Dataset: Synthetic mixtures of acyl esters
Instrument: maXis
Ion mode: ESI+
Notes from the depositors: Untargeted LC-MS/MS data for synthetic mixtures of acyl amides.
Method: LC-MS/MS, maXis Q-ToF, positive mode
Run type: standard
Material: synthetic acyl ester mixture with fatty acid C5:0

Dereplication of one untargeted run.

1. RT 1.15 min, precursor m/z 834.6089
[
245.156 / 2
319.240 / 1
337.253 / 3
355.264 / 98 [C24H35O2+]
356.267 / 27
357.268 / 4
369.281 / 3
370.282 / 1
373.274 / 100 [C24H37O3+]
374.277 / 26
375.279 / 4
387.286 / 2
391.284 / 10 [C24H39O4+]
392.283 / 3
426.323 / 33 [C24H44NO5+]
427.325 / 9
431.277 / 10 [C26H39O5+]
799.577 / 2
800.569 / 1
817.583 / 5 [C48H81O10+]
818.586 / 2
]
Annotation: Composition C48H84NO10+; not identified further. Class: Steroids and steroid derivatives.

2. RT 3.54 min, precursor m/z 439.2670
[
155.067 / 9 [C6H12NaO3+]
239.146 / 3
269.137 / 42
270.139 / 3
307.188 / 54 [C16H28NaO4+]
308.192 / 11
439.268 / 100 [C22H40NaO7+ precursor]
]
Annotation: Likely formula C22H40O7 ([M+Na]+, ion C22H40NaO7+).

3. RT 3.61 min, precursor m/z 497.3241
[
159.032 / 2
177.044 / 3
195.054 / 4
219.037 / 5
225.053 / 2
237.048 / 7
243.065 / 3
255.058 / 5
273.140 / 2
333.140 / 2
339.159 / 2
355.263 / 3 [C24H35O2+]
356.268 / 1
357.272 / 2
393.238 / 1
395.255 / 59 [C24H36NaO3+]
396.259 / 15
397.220 / 2
397.258 / 3
411.219 / 1
429.232 / 1
497.323 / 100 [C29H46NaO5+ precursor]
]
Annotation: Likely formula C29H46O5 ([M+Na]+, ion C29H46NaO5+).

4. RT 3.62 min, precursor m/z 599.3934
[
147.117 / 2
159.117 / 3
181.158 / 3
199.149 / 2
213.165 / 3
245.156 / 6
246.156 / 2
247.167 / 3
259.167 / 3
261.180 / 2
319.247 / 3
337.253 / 5 [C24H33O+]
355.263 / 100 [C24H35O2+]
356.265 / 32
357.272 / 8
373.272 / 7
395.256 / 39 [C24H36NaO3+]
396.259 / 13
497.323 / 35
498.326 / 14
499.332 / 2
599.392 / 70 [C34H56NaO7+ precursor]
]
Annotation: Likely formula C34H56O7 ([M+Na]+, ion C34H56NaO7+).

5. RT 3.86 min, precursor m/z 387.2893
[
145.102 / 28 [C11H13+]
147.117 / 18 [C11H15+]
157.100 / 16 [C12H13+]
159.117 / 33 [C12H15+]
161.133 / 20 [C12H17+]
171.117 / 13 [C13H15+]
173.132 / 11 [C13H17+]
185.133 / 17
199.148 / 37 [C15H19+]
209.133 / 18
211.150 / 11
213.163 / 42 [C16H21+]
227.143 / 36 [C16H19O+]
227.179 / 21 [C17H23+]
239.180 / 20 [C18H23+]
254.203 / 16 [C19H26+•]
259.169 / 14 [C17H23O2+]
287.202 / 12
319.243 / 15
337.254 / 18
369.279 / 100 [C25H37O2+]
370.283 / 30
]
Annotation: Composition C25H39O3+; not identified further. Class: Steroids and steroid derivatives.

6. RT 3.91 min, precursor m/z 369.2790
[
145.101 / 55 [C11H13+]
147.117 / 47 [C11H15+]
157.101 / 34 [C12H13+]
159.116 / 66 [C12H15+]
161.132 / 40 [C12H17+]
171.116 / 36 [C13H15+]
173.131 / 23 [C13H17+]
183.116 / 29 [C14H15+]
185.133 / 50
187.150 / 22
197.132 / 19 [C15H17+]
199.147 / 54 [C15H19+]
209.134 / 24
211.148 / 41 [C16H19+]
213.164 / 48 [C16H21+]
227.143 / 22 [C16H19O+]
227.179 / 26 [C17H23+]
239.180 / 31
261.186 / 23
319.241 / 19 [C24H31+]
324.326 / 39
369.279 / 100 [C25H37O2+ precursor]
]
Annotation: Composition C25H37O2+; not identified further. Class: Steroids and steroid derivatives. Co-elutes with 5, which gives this ion as a fragment: possibly formed in the source.

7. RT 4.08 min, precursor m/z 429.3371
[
145.102 / 32 [C11H13+]
147.116 / 21 [C11H15+]
157.101 / 15 [C12H13+]
159.116 / 25 [C12H15+]
171.116 / 18 [C13H15+]
175.147 / 12 [C13H19+]
185.132 / 18 [C14H17+]
189.162 / 13
199.149 / 42 [C15H19+]
201.165 / 22
209.133 / 21
211.146 / 17
213.166 / 25
215.179 / 17 [C16H23+]
227.141 / 18
227.180 / 19 [C17H23+]
229.156 / 12
241.196 / 16
319.244 / 18
337.253 / 32
411.326 / 100 [C28H43O2+]
412.332 / 23
]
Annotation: Composition C28H45O3+; not identified further.

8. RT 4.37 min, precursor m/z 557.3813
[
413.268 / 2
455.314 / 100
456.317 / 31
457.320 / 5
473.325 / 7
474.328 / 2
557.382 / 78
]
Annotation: Likely formula C32H54O6 ([M+Na]+, ion C32H54NaO6+). Class: Steroids and steroid derivatives.
